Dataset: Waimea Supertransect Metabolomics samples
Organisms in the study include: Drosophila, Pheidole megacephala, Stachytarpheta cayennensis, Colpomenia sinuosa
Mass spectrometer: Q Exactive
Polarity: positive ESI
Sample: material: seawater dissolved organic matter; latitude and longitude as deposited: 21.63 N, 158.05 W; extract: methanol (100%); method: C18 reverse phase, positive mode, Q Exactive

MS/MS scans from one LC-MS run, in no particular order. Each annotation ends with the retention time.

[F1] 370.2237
187.1122 245 C13H15O+
201.1284 157 C14H17O+
229.1228 421
247.1323 182
257.1187 138 C16H17O3+
261.1493 373 C16H21O3+
279.1598 195 C16H23O4+
289.1437 999 C17H21O4+
303.1607 178 C18H23O4+
321.1704 634 C18H25O5+
Interpretation: C19H32NO6+; most likely C19H28O6 as [M+NH4]+. No structure assigned. RT = 331 s

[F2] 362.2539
83.0499 194 C5H7O+
101.0602 197 C5H9O2+
111.0446 999 C6H7O2+
115.0758 426 C6H11O2+
129.0550 297 C6H9O3+
135.1171 201 C10H15+
143.0704 528 C7H11O3+
153.1276 330 C10H17O+
161.0812 397 C7H13O4+
185.1543 201 C11H21O2+
Interpretation: C18H36NO6+; most likely C18H32O6 as [M+NH4]+. No structure assigned. Likely class: Fatty Acyls. RT = 387 s

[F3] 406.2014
83.0862 111 C6H11+
97.1017 309 C7H13+
105.0342 155 C7H5O+
125.0964 387 C8H13O+
157.1230 152 C9H17O2+
215.1436 185 C15H19O+
232.0759 999 C16H10NO+
311.2375 165
339.2320 212
357.2429 188
Interpretation: C25H28NO4+; most likely C25H27NO4 as [M+H]+. No structure assigned. Likely class: Benzene and substituted derivatives. RT = 415 s

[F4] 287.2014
109.0652 176 C7H9O+
157.1019 143 C12H13+
171.1172 170 C13H15+
213.1274 210 C15H17O+
227.1065 184
227.1434 274 C16H19O+
255.1382 209
269.1537 176
269.1909 429 C19H25O+
287.2013 999 C19H27O2+ precursor
Interpretation: The ion is C19H27O2+. RT = 340 s

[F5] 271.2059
109.1017 549 C8H13+
159.0805 36 C11H11O+
159.1168 43 C12H15+
161.0964 89 C11H13O+
163.1118 103 C11H15O+
187.1120 492 C13H15O+
215.1438 98 C15H19O+
243.2103 38
253.1955 86 C19H25+
271.2059 999 C19H27O+ precursor
Interpretation: The ion is C19H27O+. RT = 463 s

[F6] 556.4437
89.0605 180 C4H9O2+
101.0967 110 C6H13O+
115.1122 507 C7H15O+
117.0916 325 C6H13O2+
133.0862 85 C6H13O3+
173.1540 999 C10H21O2+
175.1329 56 C9H19O3+
231.1969 51 C13H27O3+
277.9034 49
371.2339 51
Interpretation: C28H62NO9+; most likely C28H58O9 as [M+NH4]+. No structure assigned. Likely class: Organooxygen compounds. RT = 392 s.
Structure candidates for C28H58O9 [M+NH4]+, most likely first: CCCCOCC(C)OCC(C)OCC(C)OCC(C)OCC(C)OCC(C)OCC(C)OCC(C)O 26%; CCCCOC(C)COC(C)COC(C)COC(C)COC(C)COC(C)COC(C)COC(C)CO 6%; none of these 68%

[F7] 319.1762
101.0240 55 C4H5O3+
111.0081 55 C5H3O3+
119.0345 36
129.0186 999 C5H5O4+
139.0030 53
143.0341 292 C6H7O4+
157.0133 35
185.0812 475 C9H13O4+
259.1328 24
287.1637 28
Interpretation: C15H27O7+; most likely C15H26O7 as [M+H]+. No structure assigned. Likely class: Carboxylic acids and derivatives. RT = 328 s.
Structure candidates for C15H26O7 [M+H]+, most likely first: CCCCOC(=O)CC(O)(CC(=O)OCCCC)C(=O)OC (in silico) 12%; CCCCOC(=O)CC(O)(CC(=O)OC)C(=O)OCCCC (in silico) 7%; CCCCOC(CC(=O)OC)(CC(=O)OCCC)C(=O)OC 3%; none of these 78%

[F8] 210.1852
83.0863 199 C6H11+
111.1174 78 C8H15+
112.1202 73
122.1043 34
128.1074 801 C7H14NO+
210.1856 999 C13H24NO+ precursor
Interpretation: The ion is C13H24NO+. RT = 332 s.
Structure candidates for C13H23NO [M+H]+, most likely first: N,N-dicyclohexylformamide, O=CN(C1CCCCC1)C1CCCCC1 22%; N-cyclohexylcyclohexanecarboxamide, O=C(NC1CCCCC1)C1CCCCC1 5%; none of these 73%

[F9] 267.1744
109.1016 19
155.0858 456 C12H11+
181.1016 52 C14H13+
183.1171 23
192.0941 69
197.1327 100 C15H17+
207.1169 167 C16H15+
224.1197 154 C16H16O+•
225.1277 999 C16H17O+
267.1746 493 C19H23O+ precursor
Interpretation: The ion is C19H23O+. RT = 414 s

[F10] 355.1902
95.0859 53 C7H11+
181.1019 76 C14H13+
197.0964 144 C14H13O+
209.0964 637 C15H13O+
259.1488 141 C20H19+
263.1433 87 C19H19O+
277.1584 58 C20H21O+
305.1543 205 C21H21O2+
323.1644 999 C21H23O3+
355.1887 148 C22H27O4+ precursor
Interpretation: Tentative composition C22H27O4+. RT = 363 s

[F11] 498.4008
80.0906 67
101.0964 90 C6H13O+
115.1121 561 C7H15O+
117.0914 323 C6H13O2+
133.1015 82 C10H13+
173.1539 999 C10H21O2+
175.1334 95 C9H19O3+
231.1956 102 C13H27O3+
239.9076 67
243.1748 68 C17H23O+
Interpretation: C25H56NO8+; most likely C25H52O8 as [M+NH4]+. No structure assigned. Likely class: Organooxygen compounds. RT = 367 s.
Structure candidates for C25H52O8 [M+NH4]+, most likely first: CCCCOCC(C)OCC(C)OCC(C)OCC(C)OCC(C)OCC(C)OCC(C)O 30%; CC(C)COC(C)COC(C)COC(C)COC(C)COC(C)COC(C)COC(C)CO 8%; CCC(C)OCC(C)OCC(C)OCC(C)OCC(C)OCC(C)OCC(C)OCC(C)O 6%; CCCCOC(C)COC(C)COC(C)COC(C)COC(C)COC(C)COC(C)CO 6%; none of these 50%

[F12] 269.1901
95.0862 154 C7H11+
121.0650 13
171.0807 172 C12H11O+
175.1119 77 C12H15O+
213.1278 336 C15H17O+
226.1358 23
227.1210 13
227.1435 210 C16H19O+
240.1509 13
269.1904 999 C19H25O+ precursor
Interpretation: The ion is C19H25O+. RT = 435 s

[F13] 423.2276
83.0862 48 C6H11+
97.1018 272 C7H13+
105.0341 80 C7H5O+
107.0862 32
125.0965 373 C8H13O+
143.1070 144 C8H15O2+
157.1225 205 C9H17O2+
204.0810 46 C15H10N+
232.0760 999 C16H10NO+
250.0861 55 C16H12NO2+
Interpretation: C25H31N2O4+; most likely C25H27NO4 as [M+NH4]+. No structure assigned. Likely class: Benzene and substituted derivatives. RT = 415 s

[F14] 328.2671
81.0706 966 C6H9+
83.0863 521 C6H11+
95.0862 999 C7H11+
97.1018 376 C7H13+
109.1017 715 C8H13+
133.1015 402 C10H13+
147.1171 359 C11H15+
245.2269 911 C18H29+
263.2373 838 C18H31O+
280.2641 581 C18H34NO+
Interpretation: C19H38NOS+ fits the precursor and fragments; [M+H]+ of C19H37NOS. Structure not assigned. RT = 469 s

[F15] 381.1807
95.0862 21
97.0653 24
105.0341 96 C7H5O+
115.0758 135 C6H11O2+
119.0859 25
145.1013 21
159.1169 18
204.0809 59 C15H10N+
232.0760 999 C16H10NO+
250.0867 162 C16H12NO2+
Interpretation: C22H25N2O4+; most likely C22H21NO4 as [M+NH4]+. No structure assigned. Likely class: Benzene and substituted derivatives. RT = 327 s.
Structure candidates for C22H21NO4 [M+NH4]+, most likely first: CCC(COC(=O)C(C#N)=C(c1ccccc1)c1ccccc1)CC(=O)O 35%; N#CC(C(=O)OCCCCCC(=O)O)=C(c1ccccc1)c1ccccc1 (in silico) 13%; none of these 52%

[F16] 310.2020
131.0857 35
159.0806 853 C11H11O+
159.1167 25
173.1328 33
201.1276 442 C14H17O+
233.1538 999 C15H21O2+
247.2055 25
261.1500 25
269.1943 27
275.2010 80
Interpretation: The ion is C17H28NO4+. RT = 363 s
